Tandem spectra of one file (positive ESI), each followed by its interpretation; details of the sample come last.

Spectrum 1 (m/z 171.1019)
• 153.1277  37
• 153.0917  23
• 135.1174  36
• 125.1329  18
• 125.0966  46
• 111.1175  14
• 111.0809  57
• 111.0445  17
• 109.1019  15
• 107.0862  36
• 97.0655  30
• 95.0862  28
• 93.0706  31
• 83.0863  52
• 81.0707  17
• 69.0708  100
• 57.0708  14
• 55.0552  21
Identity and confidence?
Peaks explained: 125.0966 C8H13O+, 111.0809 C7H11O+, 107.0862 C8H11+, 93.0706 C7H9+, 83.0863 C6H11+, 69.0708 C5H9+. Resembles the [M+H-H2O]+ spectrum of FA 13:1;O2 (m/z 227.1642); the precursor differs by -C4H8. Ion formula C9H15O3+. The scaffold is a hypothesis. Observed at 917 s.

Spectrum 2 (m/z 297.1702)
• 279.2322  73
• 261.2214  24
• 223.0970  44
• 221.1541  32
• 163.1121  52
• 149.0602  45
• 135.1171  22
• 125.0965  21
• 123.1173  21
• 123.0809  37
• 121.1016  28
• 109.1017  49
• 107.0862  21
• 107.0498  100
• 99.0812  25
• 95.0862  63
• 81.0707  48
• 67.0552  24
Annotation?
Peaks explained: 107.0498 C7H7O+, 95.0862 C7H11+. Ion C16H25O5+, likely [M+H]+ of C16H24O5; structure open. (p = 0.96). Observed at 918 s.

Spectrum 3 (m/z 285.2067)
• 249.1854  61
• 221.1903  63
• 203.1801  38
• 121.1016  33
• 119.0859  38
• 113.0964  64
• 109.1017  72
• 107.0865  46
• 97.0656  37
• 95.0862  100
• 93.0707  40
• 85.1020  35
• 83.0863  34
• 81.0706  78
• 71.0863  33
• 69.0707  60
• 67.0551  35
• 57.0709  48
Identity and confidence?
Main product ions: 95.0862 C7H11+, 81.0706 C6H9+. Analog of Acaranoic acid (CCCCCCCCCCC1CC(C(=O)O)C(C)C(=O)O1); mass difference -14.0157, -CH2. Likely C16H28O4, observed as [M+H]+. Suggests one CH2 fewer (demethylated form or lower homolog). Treat the relationship as a lead only. Observed at 929 s.

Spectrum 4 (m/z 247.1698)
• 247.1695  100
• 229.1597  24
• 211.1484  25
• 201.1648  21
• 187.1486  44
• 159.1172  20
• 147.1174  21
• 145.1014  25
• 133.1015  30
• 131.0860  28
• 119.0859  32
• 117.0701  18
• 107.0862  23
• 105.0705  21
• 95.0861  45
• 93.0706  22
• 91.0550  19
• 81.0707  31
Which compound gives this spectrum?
Assigned ions: 187.1486 C14H19+, 119.0859 C9H11+, 95.0861 C7H11+, 81.0707 C6H9+. Ion formula C16H23O2+; adduct and structure open. (p = 1.00). Observed at 913 s.

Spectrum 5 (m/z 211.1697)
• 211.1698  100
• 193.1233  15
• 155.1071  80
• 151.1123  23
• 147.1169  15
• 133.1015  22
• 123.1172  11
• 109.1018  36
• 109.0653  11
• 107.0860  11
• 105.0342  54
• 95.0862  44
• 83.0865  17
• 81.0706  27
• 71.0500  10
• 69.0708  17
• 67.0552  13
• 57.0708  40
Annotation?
Peaks explained: 155.1071 C9H15O2+, 109.1018 C8H13+, 95.0862 C7H11+, 57.0708 C4H9+. Ion formula C13H23O2+; adduct and structure open. (p = 1.00). Observed at 922 s.

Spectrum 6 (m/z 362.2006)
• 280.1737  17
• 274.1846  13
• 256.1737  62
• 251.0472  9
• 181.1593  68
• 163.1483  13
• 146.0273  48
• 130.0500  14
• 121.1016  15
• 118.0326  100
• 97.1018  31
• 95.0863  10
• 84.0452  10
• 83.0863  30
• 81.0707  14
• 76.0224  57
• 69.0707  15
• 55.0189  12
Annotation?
Main product ions: 256.1737 C14H26NOS+, 181.1593 C12H21O+, 146.0273 C5H8NO2S+, 118.0326 C4H8NOS+, 97.1018 C7H13+, 76.0224 C2H6NS+. Ion C17H32NO5S+, likely [M+H]+ of C17H31NO5S; structure open. Likely class: Carboxylic acids and derivatives. (p = 0.97). Observed at 931 s.
Chance of each structure for C17H31NO5S [M+H]+: CCCCCCCCCC(CC(=O)O)SCC(NC(C)=O)C(=O)O (in silico) 11% | CCCCCCCCCC(O)CC(=O)SCC(NC(C)=O)C(=O)O (in silico) 7% | other 82%

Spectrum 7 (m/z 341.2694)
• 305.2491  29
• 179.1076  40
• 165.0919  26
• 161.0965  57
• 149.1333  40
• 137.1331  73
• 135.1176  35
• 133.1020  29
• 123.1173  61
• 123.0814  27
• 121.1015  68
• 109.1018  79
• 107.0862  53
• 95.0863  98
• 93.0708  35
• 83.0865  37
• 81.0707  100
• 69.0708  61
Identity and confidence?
Main product ions: 137.1331 C10H17+, 109.1018 C8H13+, 95.0863 C7H11+, 81.0707 C6H9+. Level 3: related to FA 20:3, with +H2O2 (+34.0055 Da). Formula C20H36O4, [M+H]+. Treat the relationship as a lead only. Observed at 926 s.

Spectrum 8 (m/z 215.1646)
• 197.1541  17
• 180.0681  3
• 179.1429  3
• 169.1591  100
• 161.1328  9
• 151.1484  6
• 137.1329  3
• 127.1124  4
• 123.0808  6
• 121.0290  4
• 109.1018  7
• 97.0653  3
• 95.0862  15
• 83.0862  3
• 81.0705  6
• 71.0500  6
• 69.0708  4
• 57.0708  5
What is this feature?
Fragment formulas: 197.1541 C12H21O2+, 169.1591 C11H21O+, 161.1328 C12H17+, 109.1018 C8H13+, 95.0862 C7H11+, 71.0500 C4H7O+. Ion C12H23O3+, likely [M+H]+ of C12H22O3; structure open. (p = 0.99). Observed at 919 s.
Chance of each structure for C12H22O3 [M+H]+: 5-oxododecanoic Acid, CCCCCCCC(=O)CCCC(=O)O 32% | other 68%

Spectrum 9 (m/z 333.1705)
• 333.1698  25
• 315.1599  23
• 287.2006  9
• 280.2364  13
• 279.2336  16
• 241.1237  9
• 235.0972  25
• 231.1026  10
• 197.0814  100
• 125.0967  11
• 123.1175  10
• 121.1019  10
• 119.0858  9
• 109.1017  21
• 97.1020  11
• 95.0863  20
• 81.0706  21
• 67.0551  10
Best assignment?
Main product ions: 315.1599 C19H23O4+, 235.0972 C13H15O4+, 197.0814 C10H13O4+. Ion formula C19H25O5+; adduct and structure open. (p = 0.96). Observed at 929 s.

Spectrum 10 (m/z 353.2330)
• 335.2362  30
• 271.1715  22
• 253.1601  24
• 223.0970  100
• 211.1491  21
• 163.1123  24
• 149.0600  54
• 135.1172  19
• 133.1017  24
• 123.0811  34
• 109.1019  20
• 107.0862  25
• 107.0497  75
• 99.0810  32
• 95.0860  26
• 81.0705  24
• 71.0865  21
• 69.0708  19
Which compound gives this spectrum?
Fragment formulas: 223.0970 C12H15O4+, 149.0600 C9H9O2+, 123.0811 C8H11O+, 107.0497 C7H7O+. Ion C20H33O5+, likely [M+H]+ of C20H32O5; structure open. (p = 0.94). Observed at 917 s.

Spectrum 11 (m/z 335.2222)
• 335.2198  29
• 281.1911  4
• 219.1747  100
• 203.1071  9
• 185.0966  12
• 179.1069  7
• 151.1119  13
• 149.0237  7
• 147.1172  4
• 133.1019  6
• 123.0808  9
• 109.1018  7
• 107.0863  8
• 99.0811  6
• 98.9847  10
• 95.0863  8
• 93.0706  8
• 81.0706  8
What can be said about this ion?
Ion formula C20H31O4+; adduct and structure open. (p = 0.99). Observed at 918 s.

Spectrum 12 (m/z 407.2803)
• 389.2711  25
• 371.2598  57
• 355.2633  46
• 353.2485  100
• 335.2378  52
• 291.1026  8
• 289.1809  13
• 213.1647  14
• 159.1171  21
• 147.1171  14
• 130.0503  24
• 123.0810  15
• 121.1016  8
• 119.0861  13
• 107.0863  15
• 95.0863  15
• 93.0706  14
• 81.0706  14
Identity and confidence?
Fragments: 389.2711 C24H37O4+, 371.2598 C24H35O3+, 353.2485 C24H33O2+, 335.2378 C24H31O+. Ion formula C24H39O5+; adduct and structure open. Likely class: Steroids and steroid derivatives. (p = 1.00). Observed at 929 s.

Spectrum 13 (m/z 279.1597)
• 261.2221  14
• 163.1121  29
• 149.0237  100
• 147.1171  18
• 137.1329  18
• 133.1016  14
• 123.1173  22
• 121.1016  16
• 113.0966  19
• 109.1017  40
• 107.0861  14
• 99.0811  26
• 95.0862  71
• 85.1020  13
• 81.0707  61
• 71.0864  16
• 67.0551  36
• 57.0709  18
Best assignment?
Peaks explained: 149.0237 C8H5O3+, 95.0862 C7H11+, 81.0707 C6H9+. Ion C16H23O4+, likely [M+H]+ of C16H22O4; structure open. (p = 0.97). Observed at 932 s.

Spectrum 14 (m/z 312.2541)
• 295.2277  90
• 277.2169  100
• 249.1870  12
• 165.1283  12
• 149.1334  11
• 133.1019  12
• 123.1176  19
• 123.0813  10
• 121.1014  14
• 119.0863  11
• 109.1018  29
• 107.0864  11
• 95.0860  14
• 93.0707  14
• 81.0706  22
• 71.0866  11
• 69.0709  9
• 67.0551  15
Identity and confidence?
Fragments: 295.2277 C18H31O3+, 277.2169 C18H29O2+. Ion C18H34NO3+, likely [M+NH4]+ of C18H30O3; structure open. (p = 0.72). Observed at 928 s.
Chance of each structure for C18H30O3 [M+NH4]+: 8-(5-hexylfuran-2-yl)octanoic acid, CCCCCCc1ccc(CCCCCCCC(=O)O)o1 42% | 5-pentyl-2-furannonanoic acid, CCCCCc1ccc(CCCCCCCCC(=O)O)o1 4% | other 54%

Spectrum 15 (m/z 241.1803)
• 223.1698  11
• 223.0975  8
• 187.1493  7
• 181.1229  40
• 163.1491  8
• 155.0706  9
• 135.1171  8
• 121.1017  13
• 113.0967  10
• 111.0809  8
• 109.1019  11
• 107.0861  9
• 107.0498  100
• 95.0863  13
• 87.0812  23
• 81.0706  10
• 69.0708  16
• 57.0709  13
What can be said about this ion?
Fragment formulas: 181.1229 C11H17O2+, 107.0498 C7H7O+, 87.0812 C5H11O+. Ion formula C14H25O3+; adduct and structure open. (p = 0.93). Observed at 930 s.

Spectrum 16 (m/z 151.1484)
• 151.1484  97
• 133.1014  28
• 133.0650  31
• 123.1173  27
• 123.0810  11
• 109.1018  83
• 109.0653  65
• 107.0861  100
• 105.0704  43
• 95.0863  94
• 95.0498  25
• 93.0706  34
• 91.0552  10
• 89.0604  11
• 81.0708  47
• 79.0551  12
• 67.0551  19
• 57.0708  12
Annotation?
Fragments: 109.1018 C8H13+, 107.0861 C8H11+, 95.0863 C7H11+. Ion formula C11H19+; adduct and structure open. (p = 1.00). Observed at 923 s.

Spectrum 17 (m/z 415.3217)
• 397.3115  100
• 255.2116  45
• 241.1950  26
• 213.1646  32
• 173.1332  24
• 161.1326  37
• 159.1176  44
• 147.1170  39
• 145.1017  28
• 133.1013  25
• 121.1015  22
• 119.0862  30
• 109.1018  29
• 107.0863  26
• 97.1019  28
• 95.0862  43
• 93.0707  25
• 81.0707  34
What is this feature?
Assigned ions: 397.3115 C27H41O2+, 255.2116 C19H27+. Ion formula C27H43O3+; adduct and structure open. Likely class: Steroids and steroid derivatives. (p = 1.00). Observed at 917 s.

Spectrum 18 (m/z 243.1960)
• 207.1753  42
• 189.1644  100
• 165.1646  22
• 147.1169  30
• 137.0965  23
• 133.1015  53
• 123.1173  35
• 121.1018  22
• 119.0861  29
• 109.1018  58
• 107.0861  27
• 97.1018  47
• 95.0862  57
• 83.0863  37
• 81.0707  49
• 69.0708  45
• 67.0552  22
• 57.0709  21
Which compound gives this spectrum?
Peaks explained: 189.1644 C14H21+, 109.1018 C8H13+, 95.0862 C7H11+. Level 3: related to the [M+H]+ ion of 16-hydroxypalmitic acid, O=C(O)CCCCCCCCCCCCCCCO, with -C2H6 (-30.0470 Da). Likely C14H26O3, observed as [M+H]+. The scaffold is a hypothesis. Observed at 928 s.

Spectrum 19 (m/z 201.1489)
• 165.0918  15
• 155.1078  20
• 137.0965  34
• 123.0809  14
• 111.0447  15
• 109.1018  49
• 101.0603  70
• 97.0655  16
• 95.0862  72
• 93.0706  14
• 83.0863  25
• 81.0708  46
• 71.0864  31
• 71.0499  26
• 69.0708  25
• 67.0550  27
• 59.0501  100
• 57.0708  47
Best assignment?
Fragment formulas: 109.1018 C8H13+, 101.0603 C5H9O2+, 95.0862 C7H11+, 59.0501 C3H7O+. Ion C11H21O3+, likely [M+H]+ of C11H20O3; structure open. (p = 0.92). Observed at 919 s.

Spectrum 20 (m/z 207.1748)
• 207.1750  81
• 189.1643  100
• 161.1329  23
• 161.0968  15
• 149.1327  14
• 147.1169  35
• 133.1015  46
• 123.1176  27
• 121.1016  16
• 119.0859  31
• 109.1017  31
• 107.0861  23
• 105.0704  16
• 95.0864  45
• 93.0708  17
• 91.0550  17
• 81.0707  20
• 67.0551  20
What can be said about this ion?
Fragments: 189.1643 C14H21+, 133.1015 C10H13+. Ion formula C14H23O+; adduct and structure open. (p = 1.00) Co-elutes with scan 18, which gives this ion as a fragment: possibly formed in the source. Observed at 929 s.

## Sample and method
Organism or sample type: Mus musculus
MS platform: Q-Exactive
Study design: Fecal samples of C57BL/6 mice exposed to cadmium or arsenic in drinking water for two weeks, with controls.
Sample: medium: drinking water; time: 2 weeks exposure; material: feces; strain: C57BL/6; method: nanoLC Q-Exactive positive DDA
Title: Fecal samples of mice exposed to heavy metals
